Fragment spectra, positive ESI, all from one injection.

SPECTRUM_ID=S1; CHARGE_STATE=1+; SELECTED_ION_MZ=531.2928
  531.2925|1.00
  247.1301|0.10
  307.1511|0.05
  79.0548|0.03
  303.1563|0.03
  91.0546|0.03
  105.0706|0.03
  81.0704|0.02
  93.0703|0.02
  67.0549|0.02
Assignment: Ion C28H44NaO8+, likely [M+Na]+ of C28H44O8; structure open. (p = 0.96). Collision energy 27.5.
Assigned peaks: 67.0549 C5H7+ | 79.0548 C6H7+ | 81.0704 C6H9+ | 91.0546 C7H7+ | 93.0703 C7H9+ | 105.0706 C8H9+ | 247.1301 C13H20NaO3+ | 303.1563 C16H24NaO4+ | 307.1511 C15H24NaO5+ | 531.2925 C28H44NaO8+ (precursor)

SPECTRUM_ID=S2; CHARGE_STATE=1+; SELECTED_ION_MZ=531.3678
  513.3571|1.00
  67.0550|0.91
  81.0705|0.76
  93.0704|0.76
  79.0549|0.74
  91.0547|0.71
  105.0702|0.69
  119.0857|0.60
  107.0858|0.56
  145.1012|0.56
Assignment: The ion is C32H51O6+. (p = 0.96). Collision energy 27.5.
Assigned peaks: 67.0550 C5H7+ | 79.0549 C6H7+ | 81.0705 C6H9+ | 91.0547 C7H7+ | 93.0704 C7H9+ | 105.0702 C8H9+ | 107.0858 C8H11+ | 119.0857 C9H11+ | 145.1012 C11H13+ | 513.3571 C32H49O5+ (H2O lost)

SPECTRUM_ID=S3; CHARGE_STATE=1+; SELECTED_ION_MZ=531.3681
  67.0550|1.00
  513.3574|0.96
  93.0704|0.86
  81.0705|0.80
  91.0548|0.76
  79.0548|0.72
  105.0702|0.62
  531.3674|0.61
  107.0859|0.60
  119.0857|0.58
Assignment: The ion is C32H51O6+. (p = 0.96). Collision energy 27.5.
Assigned peaks: 67.0550 C5H7+ | 79.0548 C6H7+ | 81.0705 C6H9+ | 91.0548 C7H7+ | 93.0704 C7H9+ | 105.0702 C8H9+ | 107.0859 C8H11+ | 119.0857 C9H11+ | 513.3574 C32H49O5+ (H2O lost) | 531.3674 C32H51O6+ (precursor)

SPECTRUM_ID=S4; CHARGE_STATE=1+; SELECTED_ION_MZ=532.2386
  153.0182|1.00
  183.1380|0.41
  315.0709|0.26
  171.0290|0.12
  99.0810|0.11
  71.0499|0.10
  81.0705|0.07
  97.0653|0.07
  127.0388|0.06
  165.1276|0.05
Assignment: Ion C24H38NO12+, likely [M+NH4]+ of C24H34O12; structure open. (p = 0.96). Collision energy 27.5.
Assigned peaks: 71.0499 C4H7O+ | 81.0705 C6H9+ | 97.0653 C6H9O+ | 99.0810 C6H11O+ | 127.0388 C6H7O3+ | 153.0182 C7H5O4+ | 165.1276 C11H17O+ | 171.0290 C7H7O5+ | 183.1380 C11H19O2+ | 315.0709 C13H15O9+

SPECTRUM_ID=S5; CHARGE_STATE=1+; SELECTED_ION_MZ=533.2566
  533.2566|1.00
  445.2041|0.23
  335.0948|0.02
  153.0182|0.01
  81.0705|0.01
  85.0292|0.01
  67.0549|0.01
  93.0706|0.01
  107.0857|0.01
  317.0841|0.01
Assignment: Ion C23H42NaO12+, likely [M+Na]+ of C23H42O12; structure open. (p = 0.96). Collision energy 27.5.
Assigned peaks: 81.0705 C6H9+ | 153.0182 C7H5O4+ | 335.0948 C11H20NaO10+ | 445.2041 C19H34NaO10+ (C4H8O2 lost) | 533.2566 C23H42NaO12+ (precursor)

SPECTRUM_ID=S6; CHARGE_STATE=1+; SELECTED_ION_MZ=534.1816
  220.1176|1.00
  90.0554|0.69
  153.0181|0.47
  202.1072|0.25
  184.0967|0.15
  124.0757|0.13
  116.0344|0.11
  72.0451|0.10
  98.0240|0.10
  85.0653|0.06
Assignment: The ion is C22H32NO14+. (p = 1.00). Collision energy 27.5.
Assigned peaks: 72.0451 C3H6NO+ | 85.0653 C5H9O+ | 90.0554 C3H8NO2+ | 98.0240 C4H4NO2+ | 116.0344 C4H6NO3+ | 124.0757 C7H10NO+ | 153.0181 C7H5O4+ | 184.0967 C9H14NO3+ | 202.1072 C9H16NO4+ | 220.1176 C9H18NO5+

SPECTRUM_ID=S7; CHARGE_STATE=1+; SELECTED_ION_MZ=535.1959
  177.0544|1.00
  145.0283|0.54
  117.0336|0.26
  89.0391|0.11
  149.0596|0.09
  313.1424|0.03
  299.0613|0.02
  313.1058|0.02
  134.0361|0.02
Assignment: The ion is C30H31O9+. (p = 0.97). Collision energy 27.5.
Assigned peaks: 89.0391 C7H5+ | 117.0336 C8H5O+ | 145.0283 C9H5O2+ | 149.0596 C9H9O2+ | 177.0544 C10H9O3+

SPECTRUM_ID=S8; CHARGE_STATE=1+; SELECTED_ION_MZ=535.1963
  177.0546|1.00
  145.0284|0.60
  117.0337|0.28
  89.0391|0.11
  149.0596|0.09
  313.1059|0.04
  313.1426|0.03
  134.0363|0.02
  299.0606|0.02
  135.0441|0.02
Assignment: Ion C30H31O9+, likely [M+H]+ of C30H30O9; structure open. (p = 0.96). Collision energy 27.5.
Assigned peaks: 89.0391 C7H5+ | 117.0337 C8H5O+ | 145.0284 C9H5O2+ | 149.0596 C9H9O2+ | 177.0546 C10H9O3+

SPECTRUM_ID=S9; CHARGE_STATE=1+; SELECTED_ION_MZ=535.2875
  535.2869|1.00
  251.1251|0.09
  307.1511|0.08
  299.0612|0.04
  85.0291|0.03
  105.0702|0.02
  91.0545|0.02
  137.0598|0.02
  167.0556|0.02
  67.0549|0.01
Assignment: Ion C27H44NaO9+, likely [M+Na]+ of C27H44O9; structure open. (p = 0.92). Collision energy 27.5.
Assigned peaks: 67.0549 C5H7+ | 85.0291 C4H5O2+ | 91.0545 C7H7+ | 105.0702 C8H9+ | 137.0598 C8H9O2+ | 167.0556 C5H11O6+ | 251.1251 C12H20NaO4+ | 307.1511 C15H24NaO5+ | 535.2869 C27H44NaO9+ (precursor)

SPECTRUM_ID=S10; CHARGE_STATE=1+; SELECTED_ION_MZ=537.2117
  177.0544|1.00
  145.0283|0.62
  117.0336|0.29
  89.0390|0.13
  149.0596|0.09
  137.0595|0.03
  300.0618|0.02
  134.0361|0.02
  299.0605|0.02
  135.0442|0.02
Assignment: The ion is C30H33O9+. (p = 1.00). Collision energy 27.5.
Assigned peaks: 89.0390 C7H5+ | 117.0336 C8H5O+ | 145.0283 C9H5O2+ | 149.0596 C9H9O2+ | 177.0544 C10H9O3+

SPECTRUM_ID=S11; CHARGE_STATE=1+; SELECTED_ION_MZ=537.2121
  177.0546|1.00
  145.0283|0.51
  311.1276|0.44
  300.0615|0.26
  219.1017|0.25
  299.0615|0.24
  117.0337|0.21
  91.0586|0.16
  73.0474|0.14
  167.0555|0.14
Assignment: Ion C30H33O9+, likely [M+H]+ of C30H32O9; structure open. (p = 0.98). Collision energy 27.5.
Chance of each structure for C30H32O9 [M+H]+: COc1cc(C=CC(=O)OCC2c3cc(CCCO)cc(OC)c3OC2c2ccc(O)c(OC)c2)ccc1O (in silico), p=11% | 9-O-Feruloyllariciresinol, COc1cc(C=CC(=O)OCC2C(Cc3ccc(O)c(OC)c3)COC2c2ccc(O)c(OC)c2)ccc1O, p=7% | COc1cc(C=CC(=O)OCC2C(CO)Cc3cc(OC)c(O)cc3C2c2ccc(O)c(OC)c2)ccc1O, p=3% | COc1cc(C=CC(=O)OCCCc2cc(OC)c3c(c2)C(CO)C(c2ccc(O)c(OC)c2)O3)ccc1O, p=3% | not listed, p=76%
Assigned peaks: 117.0337 C8H5O+ | 145.0283 C9H5O2+ | 167.0555 C5H11O6+ | 177.0546 C10H9O3+ | 219.1017 C13H15O3+ | 311.1276 C19H19O4+

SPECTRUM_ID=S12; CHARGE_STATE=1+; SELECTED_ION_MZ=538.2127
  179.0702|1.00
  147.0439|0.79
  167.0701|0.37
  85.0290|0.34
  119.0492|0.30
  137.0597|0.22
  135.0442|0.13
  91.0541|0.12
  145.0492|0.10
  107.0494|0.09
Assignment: Ion C22H36NO14+, likely [M+NH4]+ of C22H32O14; structure open. (p = 0.99). Collision energy 27.5.
Assigned peaks: 85.0290 C4H5O2+ | 91.0541 C7H7+ | 107.0494 C7H7O+ | 119.0492 C8H7O+ | 135.0442 C8H7O2+ | 137.0597 C8H9O2+ | 145.0492 C6H9O4+ | 147.0439 C9H7O2+ | 167.0701 C9H11O3+ | 179.0702 C10H11O3+

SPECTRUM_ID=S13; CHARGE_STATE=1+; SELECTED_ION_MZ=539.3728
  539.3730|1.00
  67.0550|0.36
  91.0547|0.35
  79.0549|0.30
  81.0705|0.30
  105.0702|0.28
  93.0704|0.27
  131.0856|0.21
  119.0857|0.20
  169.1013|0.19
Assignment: The ion is C34H51O5+. (p = 0.99). Collision energy 27.5.
Assigned peaks: 67.0550 C5H7+ | 79.0549 C6H7+ | 81.0705 C6H9+ | 91.0547 C7H7+ | 93.0704 C7H9+ | 105.0702 C8H9+ | 119.0857 C9H11+ | 131.0856 C10H11+ | 169.1013 C13H13+ | 539.3730 C34H51O5+ (precursor)

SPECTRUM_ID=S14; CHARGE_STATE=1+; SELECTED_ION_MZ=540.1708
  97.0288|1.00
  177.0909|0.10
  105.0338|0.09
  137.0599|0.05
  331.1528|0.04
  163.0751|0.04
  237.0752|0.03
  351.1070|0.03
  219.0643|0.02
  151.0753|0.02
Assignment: Ion C24H30NO13+, likely [M+NH4]+ of C24H26O13; structure open. (p = 0.91). Collision energy 27.5.
Chance of each structure for C24H26O13 [M+NH4]+: O=C(OCC1(O)COC(OC2C(Oc3ccc(O)c(C(=O)O)c3)OCC(O)C2O)C1O)c1ccccc1 (in silico), p=23% | not listed, p=77%
Assigned peaks: 97.0288 C5H5O2+ | 105.0338 C7H5O+ | 137.0599 C8H9O2+ | 177.0909 C11H13O2+

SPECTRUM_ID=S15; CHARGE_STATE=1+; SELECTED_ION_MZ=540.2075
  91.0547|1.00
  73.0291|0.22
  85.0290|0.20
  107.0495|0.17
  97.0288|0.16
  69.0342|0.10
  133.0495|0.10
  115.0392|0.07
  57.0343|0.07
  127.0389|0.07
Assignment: Ion C25H34NO12+, likely [M+NH4]+ of C25H30O12; structure open. (p = 0.99). Collision energy 27.5.
Assigned peaks: 57.0343 C3H5O+ | 69.0342 C4H5O+ | 73.0291 C3H5O2+ | 85.0290 C4H5O2+ | 91.0547 C7H7+ | 97.0288 C5H5O2+ | 107.0495 C7H7O+ | 115.0392 C5H7O3+ | 127.0389 C6H7O3+ | 133.0495 C5H9O4+

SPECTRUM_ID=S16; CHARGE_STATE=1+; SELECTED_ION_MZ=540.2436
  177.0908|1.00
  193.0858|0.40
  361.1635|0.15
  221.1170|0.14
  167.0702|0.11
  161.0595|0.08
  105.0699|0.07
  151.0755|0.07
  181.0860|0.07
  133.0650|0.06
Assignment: Ion C26H38NO11+, likely [M+NH4]+ of C26H34O11; structure open. (p = 0.99). Collision energy 27.5.
Chance of each structure for C26H34O11 [M+NH4]+: COc1cc(C2Oc3c(OC)cc(CCCO)cc3C2COC2OCC(O)C(O)C2O)cc(OC)c1O (in silico), p=8% | COc1cc(C2Oc3c(OC)cc(CCCOC4OCC(O)C(O)C4O)cc3C2CO)cc(OC)c1O (in silico), p=3% | not listed, p=89%
Assigned peaks: 105.0699 C8H9+ | 133.0650 C9H9O+ | 151.0755 C9H11O2+ | 161.0595 C10H9O2+ | 167.0702 C9H11O3+ | 177.0908 C11H13O2+ | 181.0860 C10H13O3+ | 193.0858 C11H13O3+ | 221.1170 C13H17O3+

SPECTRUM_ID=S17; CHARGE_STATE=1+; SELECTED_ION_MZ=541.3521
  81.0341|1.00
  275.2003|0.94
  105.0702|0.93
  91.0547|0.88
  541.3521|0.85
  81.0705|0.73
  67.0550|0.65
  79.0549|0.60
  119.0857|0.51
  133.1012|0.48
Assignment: The ion is C33H49O6+. (p = 0.97). Collision energy 27.5.
Assigned peaks: 67.0550 C5H7+ | 79.0549 C6H7+ | 81.0341 C5H5O+ | 81.0705 C6H9+ | 91.0547 C7H7+ | 105.0702 C8H9+ | 119.0857 C9H11+ | 133.1012 C10H13+ | 275.2003 C18H27O2+ | 541.3521 C33H49O6+ (precursor)

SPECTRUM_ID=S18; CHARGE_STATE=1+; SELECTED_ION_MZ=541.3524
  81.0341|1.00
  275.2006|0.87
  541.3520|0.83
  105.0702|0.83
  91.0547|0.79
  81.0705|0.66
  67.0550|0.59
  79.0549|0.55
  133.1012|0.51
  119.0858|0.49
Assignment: The ion is C33H49O6+. (p = 0.97). Collision energy 27.5.
Assigned peaks: 67.0550 C5H7+ | 79.0549 C6H7+ | 81.0341 C5H5O+ | 81.0705 C6H9+ | 91.0547 C7H7+ | 105.0702 C8H9+ | 119.0858 C9H11+ | 133.1012 C10H13+ | 275.2006 C18H27O2+ | 541.3520 C33H49O6+ (precursor)

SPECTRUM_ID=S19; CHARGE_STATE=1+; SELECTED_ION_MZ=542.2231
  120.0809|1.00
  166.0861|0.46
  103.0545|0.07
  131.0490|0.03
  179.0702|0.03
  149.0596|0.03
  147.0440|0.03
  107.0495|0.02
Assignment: Best ion formula, uncertain: C25H36NO12+. (p = 0.63). Collision energy 27.5.
Assigned peaks: 103.0545 C8H7+ | 120.0809 C8H10N+ | 166.0861 C9H12NO2+

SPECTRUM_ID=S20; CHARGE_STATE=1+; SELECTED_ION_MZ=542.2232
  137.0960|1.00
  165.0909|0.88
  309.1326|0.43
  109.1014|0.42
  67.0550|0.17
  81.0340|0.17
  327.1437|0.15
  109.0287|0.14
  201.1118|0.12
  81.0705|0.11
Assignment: Ion C25H36NO12+, likely [M+NH4]+ of C25H32O12; structure open. (p = 0.95). Collision energy 27.5.
Assigned peaks: 67.0550 C5H7+ | 81.0340 C5H5O+ | 81.0705 C6H9+ | 109.0287 C6H5O2+ | 109.1014 C8H13+ | 137.0960 C9H13O+ | 165.0909 C10H13O2+ | 201.1118 C10H17O4+ | 309.1326 C16H21O6+ | 327.1437 C16H23O7+

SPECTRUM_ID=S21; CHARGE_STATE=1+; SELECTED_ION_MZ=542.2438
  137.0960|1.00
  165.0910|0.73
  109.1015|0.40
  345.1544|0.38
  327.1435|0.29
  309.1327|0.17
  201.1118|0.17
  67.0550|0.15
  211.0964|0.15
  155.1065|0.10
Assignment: Ion C22H40NO14+, likely [M+NH4]+ of C22H36O14; structure open. (p = 0.98). Collision energy 27.5.
Assigned peaks: 67.0550 C5H7+ | 109.1015 C8H13+ | 137.0960 C9H13O+ | 155.1065 C9H15O2+ | 165.0910 C10H13O2+ | 201.1118 C10H17O4+ | 211.0964 C11H15O4+ | 345.1544 C16H25O8+

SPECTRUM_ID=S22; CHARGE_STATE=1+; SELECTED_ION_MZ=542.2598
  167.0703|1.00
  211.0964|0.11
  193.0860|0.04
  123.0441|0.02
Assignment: Precursor ion composition C26H40NO11+; no structure assigned. Collision energy 27.5.
Assigned peaks: 167.0703 C9H11O3+ | 193.0860 C11H13O3+ | 211.0964 C11H15O4+

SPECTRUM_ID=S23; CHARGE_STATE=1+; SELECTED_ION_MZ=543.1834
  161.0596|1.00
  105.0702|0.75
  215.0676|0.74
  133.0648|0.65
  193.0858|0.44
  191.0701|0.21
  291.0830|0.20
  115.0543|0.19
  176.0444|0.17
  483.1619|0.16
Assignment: Ion C26H32NaO11+, likely [M+Na]+ of C26H32O11; structure open. (p = 0.99). Collision energy 27.5.
Chance of each structure for C26H32O11 [M+Na]+: COc1cc(C(O)C(COC(C)=O)Oc2c(OC)cc(C=CCOC(C)=O)cc2OC)cc(OC)c1O (in silico), p=13% | not listed, p=87%
Assigned peaks: 105.0702 C8H9+ | 115.0543 C9H7+ | 133.0648 C9H9O+ | 161.0596 C10H9O2+ | 176.0444 C8H9NaO3+• | 191.0701 C11H11O3+ | 193.0858 C11H13O3+ | 215.0676 C11H12NaO3+ | 483.1619 C24H28NaO9+ (C2H4O2 lost)

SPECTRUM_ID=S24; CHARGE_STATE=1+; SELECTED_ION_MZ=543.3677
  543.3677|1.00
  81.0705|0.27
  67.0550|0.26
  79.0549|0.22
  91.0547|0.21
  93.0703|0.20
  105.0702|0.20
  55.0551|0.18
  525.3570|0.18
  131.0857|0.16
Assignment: The ion is C33H51O6+. (p = 0.98). Collision energy 27.5.
Assigned peaks: 55.0551 C4H7+ | 67.0550 C5H7+ | 79.0549 C6H7+ | 81.0705 C6H9+ | 91.0547 C7H7+ | 93.0703 C7H9+ | 105.0702 C8H9+ | 131.0857 C10H11+ | 525.3570 C33H49O5+ (H2O lost) | 543.3677 C33H51O6+ (precursor)

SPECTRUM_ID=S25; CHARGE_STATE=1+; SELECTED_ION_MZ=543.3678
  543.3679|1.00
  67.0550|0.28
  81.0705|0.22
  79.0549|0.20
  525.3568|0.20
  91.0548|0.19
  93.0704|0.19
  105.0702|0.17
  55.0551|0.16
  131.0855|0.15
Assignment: The ion is C33H51O6+. (p = 0.98). Collision energy 27.5.
Assigned peaks: 55.0551 C4H7+ | 67.0550 C5H7+ | 79.0549 C6H7+ | 81.0705 C6H9+ | 91.0548 C7H7+ | 93.0704 C7H9+ | 105.0702 C8H9+ | 131.0855 C10H11+ | 525.3568 C33H49O5+ (H2O lost) | 543.3679 C33H51O6+ (precursor)

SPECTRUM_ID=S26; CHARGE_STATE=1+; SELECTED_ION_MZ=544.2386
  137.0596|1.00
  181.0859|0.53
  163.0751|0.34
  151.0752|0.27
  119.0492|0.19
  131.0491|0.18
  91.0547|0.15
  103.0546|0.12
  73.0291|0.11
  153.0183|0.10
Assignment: Ion C25H38NO12+, likely [M+NH4]+ of C25H34O12; structure open. (p = 1.00). Collision energy 27.5.
Assigned peaks: 73.0291 C3H5O2+ | 91.0547 C7H7+ | 103.0546 C8H7+ | 119.0492 C8H7O+ | 131.0491 C9H7O+ | 137.0596 C8H9O2+ | 151.0752 C9H11O2+ | 153.0183 C7H5O4+ | 163.0751 C10H11O2+ | 181.0859 C10H13O3+

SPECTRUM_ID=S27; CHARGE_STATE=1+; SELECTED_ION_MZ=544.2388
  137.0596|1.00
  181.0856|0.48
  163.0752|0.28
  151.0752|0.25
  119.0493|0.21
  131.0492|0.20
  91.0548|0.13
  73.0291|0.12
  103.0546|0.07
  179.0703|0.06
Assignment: Ion C25H38NO12+, likely [M+NH4]+ of C25H34O12; structure open. (p = 1.00). Collision energy 27.5.
Assigned peaks: 73.0291 C3H5O2+ | 91.0548 C7H7+ | 103.0546 C8H7+ | 119.0493 C8H7O+ | 131.0492 C9H7O+ | 137.0596 C8H9O2+ | 151.0752 C9H11O2+ | 163.0752 C10H11O2+ | 179.0703 C10H11O3+ | 181.0856 C10H13O3+

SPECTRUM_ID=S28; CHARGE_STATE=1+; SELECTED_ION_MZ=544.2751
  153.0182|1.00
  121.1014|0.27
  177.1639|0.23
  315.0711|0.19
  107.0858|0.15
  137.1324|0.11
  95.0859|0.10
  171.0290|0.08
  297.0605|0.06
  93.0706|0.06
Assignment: Level 3: related to the [M+NH4]+ ion of a known compound, CC1=CC(=O)CC(C)(C)C1CCC(C)OC1OC(COC(=O)c2cc(O)c(O)c(O)c2)C(O)C(O)C1O, with +H2 (+2.0157 Da). Formula C26H38O11, [M+NH4]+. The scaffold is a hypothesis. Collision energy 27.5.
Assigned peaks: 93.0706 C7H9+ | 95.0859 C7H11+ | 107.0858 C8H11+ | 121.1014 C9H13+ | 137.1324 C10H17+ | 153.0182 C7H5O4+ | 171.0290 C7H7O5+ | 177.1639 C13H21+

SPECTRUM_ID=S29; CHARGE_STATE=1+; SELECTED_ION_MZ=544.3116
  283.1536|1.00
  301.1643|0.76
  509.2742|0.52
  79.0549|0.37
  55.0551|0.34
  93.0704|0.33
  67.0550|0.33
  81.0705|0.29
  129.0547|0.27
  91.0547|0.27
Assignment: Ion C27H46NO10+, likely [M+NH4]+ of C27H42O10; structure open. (p = 0.97). Collision energy 27.5.
Assigned peaks: 55.0551 C4H7+ | 67.0550 C5H7+ | 79.0549 C6H7+ | 81.0705 C6H9+ | 91.0547 C7H7+ | 93.0704 C7H9+ | 129.0547 C6H9O3+ | 283.1536 C15H23O5+ | 301.1643 C15H25O6+ | 509.2742 C27H41O9+ (H2O + NH3 lost)

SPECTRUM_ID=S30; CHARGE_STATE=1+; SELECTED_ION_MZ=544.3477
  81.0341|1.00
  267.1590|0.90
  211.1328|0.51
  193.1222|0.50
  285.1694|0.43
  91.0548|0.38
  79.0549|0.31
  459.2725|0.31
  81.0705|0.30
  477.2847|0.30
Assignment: Ion C28H50NO9+, likely [M+NH4]+ of C28H46O9; structure open. (p = 0.98). Collision energy 27.5.
Assigned peaks: 79.0549 C6H7+ | 81.0341 C5H5O+ | 81.0705 C6H9+ | 91.0548 C7H7+ | 193.1222 C12H17O2+ | 211.1328 C12H19O3+ | 267.1590 C15H23O4+ | 285.1694 C15H25O5+ | 477.2847 C27H41O7+ (CH9NO2 lost)

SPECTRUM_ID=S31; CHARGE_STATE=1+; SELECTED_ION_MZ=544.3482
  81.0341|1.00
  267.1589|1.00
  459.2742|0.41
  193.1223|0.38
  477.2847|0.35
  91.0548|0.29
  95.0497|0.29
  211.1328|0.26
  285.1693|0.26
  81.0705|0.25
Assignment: Ion C28H50NO9+, likely [M+NH4]+ of C28H46O9; structure open. (p = 0.98). Collision energy 27.5.
Assigned peaks: 81.0341 C5H5O+ | 81.0705 C6H9+ | 91.0548 C7H7+ | 95.0497 C6H7O+ | 193.1223 C12H17O2+ | 211.1328 C12H19O3+ | 267.1589 C15H23O4+ | 285.1693 C15H25O5+ | 459.2742 C27H39O6+ (CH11NO3 lost) | 477.2847 C27H41O7+ (CH9NO2 lost)

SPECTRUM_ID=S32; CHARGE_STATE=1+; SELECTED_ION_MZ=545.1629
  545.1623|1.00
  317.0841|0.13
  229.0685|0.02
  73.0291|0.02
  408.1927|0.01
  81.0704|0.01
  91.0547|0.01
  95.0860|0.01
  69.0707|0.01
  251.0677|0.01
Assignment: Ion C25H30NaO12+, likely [M+Na]+ of C25H30O12; structure open. (p = 0.91). Collision energy 27.5.
Assigned peaks: 69.0707 C5H9+ | 73.0291 C3H5O2+ | 81.0704 C6H9+ | 91.0547 C7H7+ | 95.0860 C7H11+ | 229.0685 C8H14NaO6+ | 251.0677 C14H12NaO3+ | 317.0841 C11H18NaO9+ | 545.1623 C25H30NaO12+ (precursor)

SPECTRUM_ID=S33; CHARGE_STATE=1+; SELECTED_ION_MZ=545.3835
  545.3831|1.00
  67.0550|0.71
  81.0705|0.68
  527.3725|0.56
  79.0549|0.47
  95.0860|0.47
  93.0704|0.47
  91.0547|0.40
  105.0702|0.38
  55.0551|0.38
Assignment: The ion is C33H53O6+. (p = 0.94). Collision energy 27.5.
Assigned peaks: 55.0551 C4H7+ | 67.0550 C5H7+ | 79.0549 C6H7+ | 81.0705 C6H9+ | 91.0547 C7H7+ | 93.0704 C7H9+ | 95.0860 C7H11+ | 105.0702 C8H9+ | 527.3725 C33H51O5+ (H2O lost) | 545.3831 C33H53O6+ (precursor)

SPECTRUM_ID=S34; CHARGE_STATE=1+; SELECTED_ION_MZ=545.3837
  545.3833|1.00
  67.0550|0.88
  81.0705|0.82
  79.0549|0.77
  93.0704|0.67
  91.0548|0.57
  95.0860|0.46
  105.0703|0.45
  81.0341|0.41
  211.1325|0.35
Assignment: The ion is C33H53O6+. (p = 0.94). Collision energy 27.5.
Assigned peaks: 67.0550 C5H7+ | 79.0549 C6H7+ | 81.0341 C5H5O+ | 81.0705 C6H9+ | 91.0548 C7H7+ | 93.0704 C7H9+ | 95.0860 C7H11+ | 105.0703 C8H9+ | 211.1325 C12H19O3+ | 545.3833 C33H53O6+ (precursor)

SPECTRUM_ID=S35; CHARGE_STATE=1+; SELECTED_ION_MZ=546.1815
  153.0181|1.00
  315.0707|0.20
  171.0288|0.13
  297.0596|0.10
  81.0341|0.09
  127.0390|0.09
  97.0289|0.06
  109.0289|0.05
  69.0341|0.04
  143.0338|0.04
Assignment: Ion C23H32NO14+, likely [M+NH4]+ of C23H28O14; structure open. (p = 0.97). Collision energy 27.5.
Chance of each structure for C23H28O14 [M+NH4]+: Debenzoylgalloylpaeoniflorin, CC12CC3(O)OC(O1)C1(CO)C3CC21OC1OC(COC(=O)c2cc(O)c(O)c(O)c2)C(O)C(O)C1O, p=18% | COc1cc(C(O)C(CO)OC2OC(COC(=O)c3cc(O)c(O)c(O)c3)C(O)C(O)C2O)ccc1O, p=6% | CC12CC(O)C3CC1(OC1OC(COC(=O)c4cc(O)c(O)c(O)c4)C(O)C(O)C1O)C3(CO)C(=O)O2, p=3% | not listed, p=73%
Assigned peaks: 69.0341 C4H5O+ | 81.0341 C5H5O+ | 97.0289 C5H5O2+ | 109.0289 C6H5O2+ | 127.0390 C6H7O3+ | 143.0338 C6H7O4+ | 153.0181 C7H5O4+ | 171.0288 C7H7O5+ | 315.0707 C13H15O9+

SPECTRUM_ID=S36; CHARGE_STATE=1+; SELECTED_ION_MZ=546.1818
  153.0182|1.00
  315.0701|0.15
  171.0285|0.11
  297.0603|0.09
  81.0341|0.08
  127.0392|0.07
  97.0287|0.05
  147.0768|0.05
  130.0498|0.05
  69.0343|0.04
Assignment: Ion C23H32NO14+, likely [M+NH4]+ of C23H28O14; structure open. (p = 0.96). Collision energy 27.5.
Chance of each structure for C23H28O14 [M+NH4]+: Debenzoylgalloylpaeoniflorin, CC12CC3(O)OC(O1)C1(CO)C3CC21OC1OC(COC(=O)c2cc(O)c(O)c(O)c2)C(O)C(O)C1O, p=19% | COc1cc(C(O)C(CO)OC2OC(COC(=O)c3cc(O)c(O)c(O)c3)C(O)C(O)C2O)ccc1O, p=13% | COc1ccc(C(O)C(O)CO)cc1OC1OC(COC(=O)c2cc(O)c(O)c(O)c2)C(O)C(O)C1O, p=6% | CC12CC(O)C3CC1(OC1OC(COC(=O)c4cc(O)c(O)c(O)c4)C(O)C(O)C1O)C3(CO)C(=O)O2, p=5% | COc1cc(C(O)C(O)CO)ccc1OC1OC(COC(=O)c2cc(O)c(O)c(O)c2)C(O)C(O)C1O (in silico), p=4% | not listed, p=53%
Assigned peaks: 69.0343 C4H5O+ | 81.0341 C5H5O+ | 97.0287 C5H5O2+ | 127.0392 C6H7O3+ | 153.0182 C7H5O4+ | 171.0285 C7H7O5+ | 297.0603 C13H13O8+

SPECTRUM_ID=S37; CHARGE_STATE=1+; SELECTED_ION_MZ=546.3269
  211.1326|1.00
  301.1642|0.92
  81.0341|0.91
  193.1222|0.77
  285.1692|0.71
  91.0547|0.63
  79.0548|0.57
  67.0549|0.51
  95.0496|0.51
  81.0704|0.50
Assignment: Ion C27H48NO10+, likely [M+NH4]+ of C27H44O10; structure open. (p = 0.96). Collision energy 27.5.
Assigned peaks: 67.0549 C5H7+ | 79.0548 C6H7+ | 81.0341 C5H5O+ | 81.0704 C6H9+ | 91.0547 C7H7+ | 95.0496 C6H7O+ | 193.1222 C12H17O2+ | 211.1326 C12H19O3+ | 285.1692 C15H25O5+ | 301.1642 C15H25O6+

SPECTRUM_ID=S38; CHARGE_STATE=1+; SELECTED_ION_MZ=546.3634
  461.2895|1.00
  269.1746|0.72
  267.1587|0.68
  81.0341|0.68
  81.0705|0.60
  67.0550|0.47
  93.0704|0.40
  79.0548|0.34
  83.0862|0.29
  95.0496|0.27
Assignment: Ion C28H52NO9+, likely [M+NH4]+ of C28H48O9; structure open. Likely class: Fatty Acyls. (p = 0.99). Collision energy 27.5.
Assigned peaks: 67.0550 C5H7+ | 79.0548 C6H7+ | 81.0341 C5H5O+ | 81.0705 C6H9+ | 83.0862 C6H11+ | 93.0704 C7H9+ | 95.0496 C6H7O+ | 267.1587 C15H23O4+ | 269.1746 C15H25O4+ | 461.2895 C27H41O6+ (CH11NO3 lost)

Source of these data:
Organism listed for the study: Stachyurus yunnanensis
Acquired on: Q Exactive
Title: Reference metabolome of Stachyurus yunnanensis, several tissues, redundant spectra removed
